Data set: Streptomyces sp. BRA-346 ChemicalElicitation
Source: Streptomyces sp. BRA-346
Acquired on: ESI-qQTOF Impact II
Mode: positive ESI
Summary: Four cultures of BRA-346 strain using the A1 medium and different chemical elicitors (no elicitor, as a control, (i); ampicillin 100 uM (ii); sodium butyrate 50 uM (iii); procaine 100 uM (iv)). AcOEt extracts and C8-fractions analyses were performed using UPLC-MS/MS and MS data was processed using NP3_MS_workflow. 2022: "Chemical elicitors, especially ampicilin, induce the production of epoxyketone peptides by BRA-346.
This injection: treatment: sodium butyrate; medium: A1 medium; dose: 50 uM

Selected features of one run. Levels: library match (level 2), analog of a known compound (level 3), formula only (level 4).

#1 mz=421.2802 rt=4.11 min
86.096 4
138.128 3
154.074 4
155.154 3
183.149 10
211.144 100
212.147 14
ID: Composition C22H37N4O4+; not identified further. Likely class: Carboxylic acids and derivatives.
Annotated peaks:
86.096 = C5H12N+
183.149 = C10H19N2O+
211.144 = C11H19N2O2+

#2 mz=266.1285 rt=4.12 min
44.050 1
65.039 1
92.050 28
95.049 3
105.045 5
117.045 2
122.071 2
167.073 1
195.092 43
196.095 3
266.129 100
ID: Ion formula probably C16H16N3O+.
Annotated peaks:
92.050 = C6H6N+
95.049 = C6H7O+
105.045 = C6H5N2+
117.045 = C7H5N2+
195.092 = C13H11N2+ (loss of C3H5NO)
266.129 = precursor

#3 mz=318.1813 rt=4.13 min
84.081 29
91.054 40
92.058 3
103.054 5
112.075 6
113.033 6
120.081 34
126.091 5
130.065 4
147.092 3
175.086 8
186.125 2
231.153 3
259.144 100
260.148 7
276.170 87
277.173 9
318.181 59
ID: Ion C17H24N3O3+, likely [M+H]+ of C17H23N3O3; structure open. Likely class: Carboxylic acids and derivatives.
Annotated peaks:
84.081 = C5H10N+
91.054 = C7H7+
103.054 = C8H7+
112.075 = C6H10NO+
120.081 = C8H10N+
126.091 = C7H12NO+
130.065 = C9H8N+
175.086 = C10H11N2O+
259.144 = C15H19N2O2+ (loss of C2H5NO)
276.170 = C15H22N3O2+ (loss of C2H2O)
318.181 = precursor

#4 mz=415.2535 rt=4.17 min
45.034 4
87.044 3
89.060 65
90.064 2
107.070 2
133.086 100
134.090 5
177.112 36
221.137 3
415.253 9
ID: Nonaethylene glycol, C18H38O10, [M+H]+, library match (level 2). SMILES OCCOCCOCCOCCOCCOCCOCCOCCOCCO Stereochemistry is not determined. Compound class: Organic oxygen compounds / Organooxygen compounds.
Annotated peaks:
87.044 = C4H7O2+
89.060 = C4H9O2+ from *CCOCCO
107.070 = C4H11O3+ from *OCCOCCO
133.086 = C6H13O3+ from *CCOCCOCCO
177.112 = C8H17O4+ from *CCOCCOCCOCCO
415.253 = precursor

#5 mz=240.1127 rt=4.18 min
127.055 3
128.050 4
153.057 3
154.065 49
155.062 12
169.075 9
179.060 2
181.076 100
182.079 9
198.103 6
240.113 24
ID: Ion C14H14N3O+, likely [M+H]+ of C14H13N3O; structure open.
Ranked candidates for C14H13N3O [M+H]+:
CC(=O)NCc1nccc2c1[nH]c1ccccc12 (in silico), p=17%
N-[3-(5-cyano-1H-indol-3-yl)prop-2-enyl]acetamide, CC(=O)NCC=Cc1c[nH]c2ccc(C#N)cc12, p=4%
none of these, p=79%
Annotated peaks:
154.065 = C11H8N+ (loss of C3H6N2O)
181.076 = C12H9N2+ (loss of C2H5NO)
198.103 = C12H12N3+ (loss of C2H2O)
240.113 = precursor

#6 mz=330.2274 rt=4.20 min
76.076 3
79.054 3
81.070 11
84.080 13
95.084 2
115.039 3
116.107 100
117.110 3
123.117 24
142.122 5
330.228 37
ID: Ion C17H32NO5+, likely [M+H]+ of C17H31NO5; structure open. Likely class: Fatty Acyls.
Ranked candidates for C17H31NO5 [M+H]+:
COCCN1C(C)(C)CC(OC(=O)CCCC(=O)O)CC1(C)C (in silico), p=9%
COCCN1C(C)(C)CC(OC(=O)CCC(=O)OC)CC1(C)C (in silico), p=6%
none of these, p=85%
Annotated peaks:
81.070 = C6H9+
84.080 = C5H10N+
116.107 = C6H14NO+
123.117 = C9H15+
142.122 = C8H16NO+
330.228 = precursor

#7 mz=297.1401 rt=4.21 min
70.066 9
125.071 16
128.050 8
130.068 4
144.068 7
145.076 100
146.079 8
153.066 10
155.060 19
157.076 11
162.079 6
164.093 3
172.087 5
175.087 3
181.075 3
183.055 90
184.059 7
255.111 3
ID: C18H18FN2O+ fits the precursor and fragments; [M+H]+ of C18H17FN2O. Structure not assigned.
Annotated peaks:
70.066 = C4H8N+
125.071 = C6H9N2O+
155.060 = C10H7N2+
157.076 = C10H9N2+
183.055 = C11H7N2O+

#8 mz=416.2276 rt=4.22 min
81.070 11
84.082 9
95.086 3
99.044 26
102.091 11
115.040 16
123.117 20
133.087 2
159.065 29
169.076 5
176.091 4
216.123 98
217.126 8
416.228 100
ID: Ion C20H34NO8+, likely [M+H]+ of C20H33NO8; structure open.
Ranked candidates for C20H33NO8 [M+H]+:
COC(=O)CCC(=O)OCCN1C(C)(C)CC(OC(=O)CCC(=O)O)CC1(C)C (in silico), p=18%
none of these, p=82%
Annotated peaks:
81.070 = C6H9+
99.044 = C5H7O2+
102.091 = C5H12NO+
115.040 = C5H7O3+
123.117 = C9H15+
159.065 = C7H11O4+
216.123 = C10H18NO4+
416.228 = precursor

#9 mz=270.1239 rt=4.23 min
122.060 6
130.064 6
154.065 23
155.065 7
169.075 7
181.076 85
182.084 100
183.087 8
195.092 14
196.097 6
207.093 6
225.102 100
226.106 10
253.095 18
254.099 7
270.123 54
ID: Ion C15H16N3O2+, likely [M+H]+ of C15H15N3O2; structure open. Likely class: Harmala alkaloids.
Ranked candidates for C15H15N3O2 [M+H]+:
NC(=O)C(O)CCc1nccc2c1[nH]c1ccccc12 (in silico), p=9%
NC(=O)c1ncc(CCCO)c2c1[nH]c1ccccc12 (in silico), p=3%
none of these, p=88%
Annotated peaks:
122.060 = C7H8NO+
154.065 = C11H8N+
169.075 = C11H9N2+
181.076 = C12H9N2+ (loss of C3H7NO2)
182.084 = C12H10N2+•
195.092 = C13H11N2+ (loss of C2H5NO2)
225.102 = C14H13N2O+ (loss of CH3NO)
270.123 = precursor

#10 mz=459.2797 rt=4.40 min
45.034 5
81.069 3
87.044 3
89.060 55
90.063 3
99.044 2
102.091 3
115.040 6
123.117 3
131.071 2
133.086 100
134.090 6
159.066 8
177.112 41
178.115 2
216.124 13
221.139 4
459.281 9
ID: [M+H]+ of C20H42O11. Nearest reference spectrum decaethylene glycol, OCCOCCOCCOCCOCCOCCOCCOCCOCCOCCO; the fit is partial, so an isomer is as likely. Class: Organic oxygen compounds > Organooxygen compounds.
Annotated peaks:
87.044 = C4H7O2+
89.060 = C4H9O2+
131.071 = C6H11O3+
133.086 = C6H13O3+
177.112 = C8H17O4+
221.139 = C10H21O5+
459.281 = precursor

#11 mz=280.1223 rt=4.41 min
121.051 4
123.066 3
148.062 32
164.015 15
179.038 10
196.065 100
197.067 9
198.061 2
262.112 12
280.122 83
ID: Ion C12H18N5OS+, likely [M+H]+ of C12H17N5OS; structure open. Likely class: Imidazopyrimidines.
Annotated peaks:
148.062 = C6H6N5+
164.015 = C6H4N4S+•
179.038 = C7H7N4S+
196.065 = C7H10N5S+ (loss of C5H8O)
262.112 = C12H16N5S+ (loss of H2O)
280.122 = precursor

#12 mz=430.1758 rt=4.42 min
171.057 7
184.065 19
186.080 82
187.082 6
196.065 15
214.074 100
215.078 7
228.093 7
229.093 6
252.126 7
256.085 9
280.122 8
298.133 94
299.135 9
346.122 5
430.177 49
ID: Unassigned.

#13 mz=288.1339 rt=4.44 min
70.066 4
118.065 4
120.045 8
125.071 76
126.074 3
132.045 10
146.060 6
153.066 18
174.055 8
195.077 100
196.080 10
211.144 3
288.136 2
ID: Composition C15H18N3O3+; not identified further.
Annotated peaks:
70.066 = C4H8N+
120.045 = C7H6NO+
125.071 = C6H9N2O+
132.045 = C8H6NO+
146.060 = C9H8NO+
153.066 = C7H9N2O2+
174.055 = C10H8NO2+
195.077 = C9H11N2O3+ (loss of C6H7N)
288.136 = precursor

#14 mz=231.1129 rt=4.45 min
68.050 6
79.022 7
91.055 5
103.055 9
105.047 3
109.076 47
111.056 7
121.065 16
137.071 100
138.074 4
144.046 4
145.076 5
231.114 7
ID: Ion C13H15N2O2+, likely [M+H]+ of C13H14N2O2; structure open. Likely class: Phenol ethers.
Ranked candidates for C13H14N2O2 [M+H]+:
6-methyl-2-(2-phenoxyethyl)pyridazin-3-one, Cc1ccc(=O)n(CCOc2ccccc2)n1, p=14%
none of these, p=86%
Annotated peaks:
68.050 = C4H6N+
91.055 = C7H7+
103.055 = C8H7+
109.076 = C6H9N2+
111.056 = C5H7N2O+
121.065 = C8H9O+
137.071 = C7H9N2O+ (loss of C6H6O)
145.076 = C9H9N2+ (loss of C4H6O2)
231.114 = precursor

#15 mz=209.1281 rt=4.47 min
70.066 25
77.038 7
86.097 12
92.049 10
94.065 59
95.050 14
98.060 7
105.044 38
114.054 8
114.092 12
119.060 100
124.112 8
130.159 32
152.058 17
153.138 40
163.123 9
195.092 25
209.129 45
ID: Composition C11H17N2O2+; not identified further.
Annotated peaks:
70.066 = C4H8N+
77.038 = C6H5+
86.097 = C5H12N+
92.049 = C6H6N+
94.065 = C6H8N+
95.050 = C6H7O+
98.060 = C5H8NO+
105.044 = C6H5N2+
114.054 = C5H8NO2+ (loss of C6H9N)
114.092 = C6H12NO+ (loss of C5H5NO)
119.060 = C7H7N2+ (loss of C4H10O2)
124.112 = C8H14N+ (loss of C3H3NO2)
152.058 = C7H8N2O2+•
153.138 = C9H17N2+ (loss of C2O2)
163.123 = C10H15N2+ (loss of CH2O2)
209.129 = precursor

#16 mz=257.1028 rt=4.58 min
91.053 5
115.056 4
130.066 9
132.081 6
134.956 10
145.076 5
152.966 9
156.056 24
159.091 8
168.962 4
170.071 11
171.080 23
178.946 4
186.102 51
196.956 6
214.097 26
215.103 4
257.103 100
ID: Ion C13H13N4O2+, likely [M+H]+ of C13H12N4O2; structure open. Likely class: Pteridines and derivatives.
Ranked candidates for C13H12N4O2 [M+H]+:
Lumiflavin, Cc1cc2nc3c(O)nc(=O)nc-3n(C)c2cc1C, p=44%
8,9,10-trimethylbenzo[g]pteridine-2,4-dione, Cc1ccc2nc3c(=O)[nH]c(=O)nc-3n(C)c2c1C, p=3%
none of these, p=53%
Annotated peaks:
132.081 = C9H10N+
145.076 = C9H9N2+
156.056 = C9H6N3+
159.091 = C10H11N2+ (loss of C3H2N2O2)
170.071 = C10H8N3+ (loss of C3H5NO2)
186.102 = C11H12N3+ (loss of C2HNO2)
214.097 = C12H12N3O+ (loss of HNCO)
257.103 = precursor

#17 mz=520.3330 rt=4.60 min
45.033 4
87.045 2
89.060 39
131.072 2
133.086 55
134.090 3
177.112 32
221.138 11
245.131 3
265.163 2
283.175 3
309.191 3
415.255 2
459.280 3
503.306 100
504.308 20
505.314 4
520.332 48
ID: [M+NH4]+ of C22H46O12. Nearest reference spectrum undecaethylene glycol, C(COCCOCCOCCOCCOCCOCCOCCOCCO)OCCOCCO; the fit is partial, so an isomer is as likely. (Organooxygen compounds).
Annotated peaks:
87.045 = C4H7O2+
89.060 = C4H9O2+
133.086 = C6H13O3+
177.112 = C8H17O4+
221.138 = C10H21O5+
503.306 = C22H47O12+ (loss of NH3)
520.332 = precursor

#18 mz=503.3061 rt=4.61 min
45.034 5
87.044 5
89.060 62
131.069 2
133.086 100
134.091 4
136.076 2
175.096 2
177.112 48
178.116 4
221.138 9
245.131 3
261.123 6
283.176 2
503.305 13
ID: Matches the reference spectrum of undecaethylene glycol. Formula C22H46O12, ion [M+H]+, structure OCCOCCOCCOCCOCCOCCOCCOCCOCCOCCOCCO. Compound class: Organooxygen compounds. Possibly an in-source product of 17.
Annotated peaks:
87.044 = C4H7O2+
89.060 = C4H9O2+ from *CCOCCO
131.069 = C6H11O3+
133.086 = C6H13O3+ from *CCOCCOCCO
175.096 = C8H15O4+
177.112 = C8H17O4+ from *CCOCCOCCOCCO
221.138 = C10H21O5+ from *CCOCCOCCOCCOCCO
283.176 = C12H27O7+ from *OCCOCCOCCOCCOCCOCCO
503.305 = precursor

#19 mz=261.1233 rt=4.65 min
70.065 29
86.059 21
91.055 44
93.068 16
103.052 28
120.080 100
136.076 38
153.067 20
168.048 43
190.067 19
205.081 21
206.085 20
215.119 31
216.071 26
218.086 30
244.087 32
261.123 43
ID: Ion C14H17N2O3+, likely [M+H]+ of C14H16N2O3; structure open. Likely class: Carboxylic acids and derivatives.
Ranked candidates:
2-(2-acetamidopropanoylamino)-3-phenylpropanoic acid, CC(=O)NC(C)C(=O)NC(Cc1ccccc1)C(=O)O as [M+H-H2O]+, p=5%
cyclo(-L-Phe-D-6-Hyp), O=C1C(Cc2ccccc2)N=C(O)C2(O)CCCN12 as [M+H]+, p=4%
3S-hydroxylcyclo(S-Pro-S-Phe), O=C1NC(Cc2ccccc2)C(=O)N2C(O)CCC12 as [M+H]+, p=3%
none of these, p=88%
Annotated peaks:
70.065 = C4H8N+
86.059 = C4H8NO+
91.055 = C7H7+
120.080 = C8H10N+
136.076 = C8H10NO+
215.119 = C13H15N2O+ (loss of CH2O2)
261.123 = precursor

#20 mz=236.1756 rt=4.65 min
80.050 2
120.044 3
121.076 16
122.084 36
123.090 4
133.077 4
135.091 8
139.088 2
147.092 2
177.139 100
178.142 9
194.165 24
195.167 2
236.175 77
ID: Ion formula probably C13H22N3O+.
Annotated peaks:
121.076 = C7H9N2+
122.084 = C7H10N2+•
133.077 = C8H9N2+
135.091 = C8H11N2+
177.139 = C11H17N2+ (loss of C2H5NO)
194.165 = C11H20N3+ (loss of C2H2O)
236.175 = precursor

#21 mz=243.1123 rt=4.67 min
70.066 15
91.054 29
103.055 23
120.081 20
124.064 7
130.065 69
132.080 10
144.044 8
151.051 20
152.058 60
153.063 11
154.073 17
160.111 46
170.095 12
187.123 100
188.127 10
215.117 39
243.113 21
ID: Composition C14H15N2O2+; not identified further.
Ranked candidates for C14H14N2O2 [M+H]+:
cyclo(6,7-en-Pro-Phe), O=C1NC(Cc2ccccc2)C(=O)N2CCC=C12, p=19%
none of these, p=81%
Annotated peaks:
70.066 = C4H8N+
91.054 = C7H7+
103.055 = C8H7+
120.081 = C8H10N+
130.065 = C9H8N+
144.044 = C9H6NO+ (loss of C5H9NO)
151.051 = C7H7N2O2+ (loss of C7H8)
152.058 = C7H8N2O2+•
154.073 = C7H10N2O2+•
160.111 = C11H14N+ (loss of C3HNO2)
187.123 = C12H15N2+ (loss of C2O2)
215.117 = C13H15N2O+ (loss of CO)
243.113 = precursor

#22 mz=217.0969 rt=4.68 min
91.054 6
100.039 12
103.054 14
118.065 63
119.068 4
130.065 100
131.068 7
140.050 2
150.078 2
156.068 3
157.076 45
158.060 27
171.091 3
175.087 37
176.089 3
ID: Composition C12H13N2O2+; not identified further. Likely class: Indoles and derivatives.
Annotated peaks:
91.054 = C7H7+
100.039 = C4H6NO2+
103.054 = C8H7+
118.065 = C8H8N+ (loss of C4H5NO2)
130.065 = C9H8N+ (loss of C3H5NO2)
157.076 = C10H9N2+ (loss of C2H4O2)
158.060 = C10H8NO+ (loss of C2H5NO)
175.087 = C10H11N2O+ (loss of C2H2O)

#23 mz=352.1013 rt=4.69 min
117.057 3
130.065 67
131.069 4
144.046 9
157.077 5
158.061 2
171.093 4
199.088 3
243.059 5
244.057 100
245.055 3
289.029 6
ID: Not annotated.

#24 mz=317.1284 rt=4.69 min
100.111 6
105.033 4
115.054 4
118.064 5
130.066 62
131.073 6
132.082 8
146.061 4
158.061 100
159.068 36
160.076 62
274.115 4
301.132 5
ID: Composition C20H17N2O2+; not identified further.
Ranked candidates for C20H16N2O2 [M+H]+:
Oc1ccc2ccccc2c1NNc1c(O)ccc2ccccc12 (in silico), p=13%
5-[2-(8-hydroxyquinolin-5-yl)ethyl]quinolin-8-ol, Oc1ccc(CCc2ccc(O)c3ncccc23)c2cccnc12, p=9%
none of these, p=78%
Annotated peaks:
105.033 = C7H5O+
115.054 = C9H7+
118.064 = C8H8N+
130.066 = C9H8N+
132.082 = C9H10N+
158.061 = C10H8NO+
159.068 = C10H9NO+•
160.076 = C10H10NO+

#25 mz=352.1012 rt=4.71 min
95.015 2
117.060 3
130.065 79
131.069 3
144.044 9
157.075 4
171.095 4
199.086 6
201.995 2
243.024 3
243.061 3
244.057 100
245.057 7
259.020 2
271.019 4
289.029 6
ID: Not annotated.

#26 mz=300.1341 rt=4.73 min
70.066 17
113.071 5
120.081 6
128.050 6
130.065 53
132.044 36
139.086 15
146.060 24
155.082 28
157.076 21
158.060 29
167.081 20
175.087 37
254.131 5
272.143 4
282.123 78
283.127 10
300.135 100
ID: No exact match. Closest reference: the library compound, CC(C)CC1NC(=O)C2CC3(O)c4ccccc4NC3N2C1=O ([M+H]+ 316.1656), shifted by -16.0313 (-CH4). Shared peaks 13, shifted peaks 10. Formula C16H17N3O3, [M+H]+. Treat the relationship as a lead only.
Annotated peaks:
70.066 = C4H8N+
120.081 = C8H10N+
128.050 = C9H6N+
130.065 = C9H8N+
132.044 = C8H6NO+
139.086 = C7H11N2O+
146.060 = C9H8NO+
155.082 = C7H11N2O2+
157.076 = C10H9N2+
158.060 = C10H8NO+
167.081 = C8H11N2O2+
175.087 = C10H11N2O+
282.123 = C16H16N3O2+ (loss of H2O)
300.135 = precursor

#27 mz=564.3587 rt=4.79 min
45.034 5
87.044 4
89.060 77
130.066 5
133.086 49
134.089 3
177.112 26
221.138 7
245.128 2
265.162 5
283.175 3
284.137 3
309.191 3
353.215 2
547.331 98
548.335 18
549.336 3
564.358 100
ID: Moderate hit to dodecaethylene glycol, OCCOCCOCCOCCOCCOCCOCCOCCOCCOCCOCCOCCO; C24H50O13 as [M+NH4]+. The formula is firmer than the structure. Class: Organic oxygen compounds > Organooxygen compounds.
Annotated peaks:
87.044 = C4H7O2+
89.060 = C4H9O2+
133.086 = C6H13O3+
177.112 = C8H17O4+
221.138 = C10H21O5+
309.191 = C14H29O7+
547.331 = C24H51O13+ (loss of NH3)
564.358 = precursor

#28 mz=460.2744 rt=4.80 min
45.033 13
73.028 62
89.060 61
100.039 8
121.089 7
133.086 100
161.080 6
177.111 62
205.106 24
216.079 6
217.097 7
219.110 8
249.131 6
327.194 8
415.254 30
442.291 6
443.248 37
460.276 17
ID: Ion C19H42NO11+, likely [M+NH4]+ of C19H38O11; structure open. Likely class: Carboxylic acids and derivatives.
Ranked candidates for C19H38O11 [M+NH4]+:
O=COCCOCCOCCOCCOCCOCCOCCOCCOCCO (in silico), p=21%
none of these, p=79%
Annotated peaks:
45.033 = C2H5O+
73.028 = C3H5O2+
89.060 = C4H9O2+
133.086 = C6H13O3+
161.080 = C7H13O4+
177.111 = C8H17O4+
415.254 = C18H39O10+ (loss of CH3NO)
443.248 = C19H39O11+ (loss of NH3)
460.276 = precursor

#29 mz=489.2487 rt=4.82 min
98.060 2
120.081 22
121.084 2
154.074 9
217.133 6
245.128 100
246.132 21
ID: Composition C28H33N4O4+; not identified further. Likely class: Carboxylic acids and derivatives.
Annotated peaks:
120.081 = C8H10N+
217.133 = C13H17N2O+
245.128 = C14H17N2O2+
